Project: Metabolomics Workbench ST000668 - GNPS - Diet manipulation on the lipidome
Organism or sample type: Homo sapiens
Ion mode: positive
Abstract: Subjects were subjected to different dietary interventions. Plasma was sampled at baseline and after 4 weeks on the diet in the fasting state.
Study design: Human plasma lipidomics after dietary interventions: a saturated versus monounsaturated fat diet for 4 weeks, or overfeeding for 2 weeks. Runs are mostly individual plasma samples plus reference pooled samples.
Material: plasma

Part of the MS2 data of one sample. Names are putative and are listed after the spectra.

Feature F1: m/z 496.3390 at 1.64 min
(86.0979,2.7); (104.1077,9.7) (C5H14NO+); (124.9996,4.4) (C2H6O4P+); (184.0726,56.9) (C5H15NO4P+); (258.1093,2.5) (C8H21NO6P+); (283.1743,2.1); (313.2729,5.6) (C19H37O3+); (419.2543,1.9); (468.3867,3.0); (478.3275,36.6) (C24H49NO6P+ (H2O lost));
(494.7559,3.7); (496.3369,100.0) (C24H51NO7P+ (precursor))
Feature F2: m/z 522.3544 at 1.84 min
(86.0973,1.2); (104.1078,6.4) (C5H14NO+); (124.9995,1.5) (C2H6O4P+); (184.0729,35.6) (C5H15NO4P+); (339.2891,1.7) (C21H39O3+); (459.2459,5.9); (496.3380,2.1) (C24H51NO7P+ (C2H2 lost)); (504.3435,14.8) (C26H51NO6P+ (H2O lost)); (510.3526,1.9); (518.3202,11.0);
(520.6836,1.6); (522.3525,100.0) (C26H53NO7P+ (precursor))
Feature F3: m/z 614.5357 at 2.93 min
(165.1262,3.1); (179.1418,3.1); (193.1579,3.3); (245.2252,18.5) (C18H29+); (263.2361,34.8) (C18H31O+); (281.2464,76.6) (C18H33O2+); (299.2572,100.0) (C18H35O3+); (317.2676,98.6) (C18H37O4+); (554.2578,5.3); (561.4851,14.2) (C36H65O4+ (2 H2O + NH3 lost));
(579.4945,37.5) (C36H67O5+ (H2O + NH3 lost)); (597.5056,36.4) (C36H69O6+ (NH3 lost)); (614.5322,27.6) (C36H72NO6+ (precursor))
Feature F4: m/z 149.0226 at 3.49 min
(62.9951,3.1); (65.0410,31.8); (65.0531,5.2); (121.0277,55.3) (C7H5O2+ (CO lost)); (149.0223,100.0) (C8H5O3+ (precursor))
Feature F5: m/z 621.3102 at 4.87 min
(215.1421,1.9) (C15H19O+); (223.0513,6.9) (C11H12O3P+); (271.2048,4.9) (C19H27O+); (279.1138,7.0); (335.1762,7.3); (397.0585,2.1) (C17H19O7P2+); (433.1521,2.5) (C19H31O7P2+); (453.1215,12.0) (C21H27O7P2+); (509.1835,43.9) (C25H35O7P2+); (565.2462,27.0) (C29H43O7P2+ (C4H8 lost));
(621.3068,100.0) (C33H51O7P2+ (precursor))

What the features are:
F1 (496.3390): Fragments are those of a lysophosphatidylcholine. Mass fits LPC 16:0, C24H50NO7P, as [M+H]+.
F2 (522.3544): LPC 18:1, C26H52NO7P, [M+H]+; lysophosphatidylcholine by its class-specific fragments.
F3 (614.5357): The ion is C36H72NO6+. (p = 0.95)
F4 (149.0226): The ion is C8H5O3+. May be an in-source fragment. (p = 1.00)
F5 (621.3102): Likely formula C33H50O7P2 ([M+H]+, ion C33H51O7P2+). Likely class: Benzene and substituted derivatives.
Ranked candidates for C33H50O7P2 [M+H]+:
0.30 CC(C)(C)c1ccc(OP2OCC3(CO2)COP(=O)(Oc2ccc(C(C)(C)C)cc2C(C)(C)C)OC3)c(C(C)(C)C)c1
0.04 CC(C)(C)c1ccc(OP2(=O)OCC3(CO2)COP(=O)(c2ccc(C(C)(C)C)cc2C(C)(C)C)OC3)c(C(C)(C)C)c1 (in silico)
0.66 none of these
